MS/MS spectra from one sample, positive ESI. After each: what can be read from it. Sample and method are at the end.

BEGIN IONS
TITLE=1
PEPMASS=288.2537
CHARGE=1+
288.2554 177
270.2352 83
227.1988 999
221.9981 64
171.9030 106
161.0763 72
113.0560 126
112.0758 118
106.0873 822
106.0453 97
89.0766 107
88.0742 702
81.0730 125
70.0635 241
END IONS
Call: [M+H]+ of C16H33NO3: Lauryl diethanolamide, CCCCCCCCCCCC(=O)N(CCO)CCO, or an isomer much like it. RT 3.5 min.
Structure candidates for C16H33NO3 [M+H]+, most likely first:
Lauryl diethanolamide, CCCCCCCCCCCC(=O)N(CCO)CCO: 15%
other: 85%
Peaks:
288.2554 C16H34NO3+ (precursor)
227.1988 C14H27O2+ (loss of C2H7NO)
112.0758 C6H10NO+
106.0873 C4H12NO2+
88.0742 C4H10NO+
70.0635 C4H8N+

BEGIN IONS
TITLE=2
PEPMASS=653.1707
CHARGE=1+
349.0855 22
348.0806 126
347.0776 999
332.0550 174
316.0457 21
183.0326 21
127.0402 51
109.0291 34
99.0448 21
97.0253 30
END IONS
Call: Ion formula C29H33O17+; adduct and structure open. RT 2.4 min.
Peaks:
347.0776 C17H15O8+
127.0402 C6H7O3+

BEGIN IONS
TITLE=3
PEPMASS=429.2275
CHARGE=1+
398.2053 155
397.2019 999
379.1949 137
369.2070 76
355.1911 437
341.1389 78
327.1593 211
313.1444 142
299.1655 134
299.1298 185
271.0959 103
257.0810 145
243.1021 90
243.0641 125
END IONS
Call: Ion C25H33O6+, likely [M+H]+ of C25H32O6; structure open. Class: Coumarins and derivatives. RT 4.2 min.
Peaks:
397.2019 C24H29O5+ (loss of CH4O)
379.1949 C24H27O4+ (loss of CH6O2)
369.2070 C23H29O4+ (loss of C2H4O2)
355.1911 C22H27O4+ (loss of C3H6O2)
341.1389 C20H21O5+ (loss of C5H12O)
327.1593 C20H23O4+
313.1444 C19H21O4+
299.1655 C19H23O3+
299.1298 C18H19O4+
271.0959 C16H15O4+
257.0810 C15H13O4+
243.1021 C15H15O3+
243.0641 C14H11O4+

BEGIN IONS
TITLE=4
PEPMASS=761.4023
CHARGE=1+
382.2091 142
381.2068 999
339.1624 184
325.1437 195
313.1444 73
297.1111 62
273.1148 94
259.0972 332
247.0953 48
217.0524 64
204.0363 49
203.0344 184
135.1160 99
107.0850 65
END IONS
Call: Ion formula C48H57O8+; adduct and structure open. RT 4.3 min.
Peaks:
381.2068 C24H29O4+
339.1624 C21H23O4+
325.1437 C20H21O4+
313.1444 C19H21O4+
297.1111 C18H17O4+
273.1148 C16H17O4+
259.0972 C15H15O4+
247.0953 C14H15O4+
203.0344 C11H7O4+
135.1160 C10H15+
107.0850 C8H11+

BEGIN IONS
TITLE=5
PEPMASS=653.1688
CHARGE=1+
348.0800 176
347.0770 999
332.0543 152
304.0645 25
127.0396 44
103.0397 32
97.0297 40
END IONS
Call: Ion formula C29H33O17+; adduct and structure open. RT 2.4 min.
Peaks:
347.0770 C17H15O8+
127.0396 C6H7O3+
97.0297 C5H5O2+

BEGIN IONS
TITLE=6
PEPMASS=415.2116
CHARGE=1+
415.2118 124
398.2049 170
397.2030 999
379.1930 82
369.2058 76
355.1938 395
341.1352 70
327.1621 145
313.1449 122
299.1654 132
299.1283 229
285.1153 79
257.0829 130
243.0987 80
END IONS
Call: Ion C24H31O6+, likely [M+H]+ of C24H30O6; structure open. RT 3.9 min.
Peaks:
415.2118 C24H31O6+ (precursor)
397.2030 C24H29O5+ (loss of H2O)
379.1930 C24H27O4+ (loss of 2 H2O)
369.2058 C23H29O4+ (loss of CH2O2)
355.1938 C22H27O4+ (loss of C2H4O2)
341.1352 C20H21O5+ (loss of C4H10O)
327.1621 C20H23O4+ (loss of C4H8O2)
313.1449 C19H21O4+
299.1654 C19H23O3+
299.1283 C18H19O4+
285.1153 C17H17O4+
257.0829 C15H13O4+

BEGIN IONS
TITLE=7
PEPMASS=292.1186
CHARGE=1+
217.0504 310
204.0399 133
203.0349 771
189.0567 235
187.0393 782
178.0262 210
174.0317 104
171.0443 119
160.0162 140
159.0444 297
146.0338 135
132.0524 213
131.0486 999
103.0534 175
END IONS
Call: Ion formula C15H18NO5+; adduct and structure open. RT 2.7 min.
Peaks:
217.0504 C12H9O4+ (loss of C3H9NO)
203.0349 C11H7O4+ (loss of C4H11NO)
187.0393 C11H7O3+
171.0443 C11H7O2+
159.0444 C10H7O2+
131.0486 C9H7O+
103.0534 C8H7+

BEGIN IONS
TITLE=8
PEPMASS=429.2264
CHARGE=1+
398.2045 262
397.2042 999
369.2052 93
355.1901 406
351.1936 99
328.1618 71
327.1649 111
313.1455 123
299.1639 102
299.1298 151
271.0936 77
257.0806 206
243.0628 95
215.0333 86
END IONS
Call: Ion C25H33O6+, likely [M+H]+ of C25H32O6; structure open. RT 4.1 min.
Peaks:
397.2042 C24H29O5+ (loss of CH4O)
369.2052 C23H29O4+ (loss of C2H4O2)
355.1901 C22H27O4+ (loss of C3H6O2)
351.1936 C23H27O3+ (loss of C2H6O3)
313.1455 C19H21O4+
299.1639 C19H23O3+
299.1298 C18H19O4+
271.0936 C16H15O4+
257.0806 C15H13O4+
243.0628 C14H11O4+
215.0333 C12H7O4+

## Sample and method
Mass spectrometer: Maxis II HD Bruker q-TOF
Run type: standard
Data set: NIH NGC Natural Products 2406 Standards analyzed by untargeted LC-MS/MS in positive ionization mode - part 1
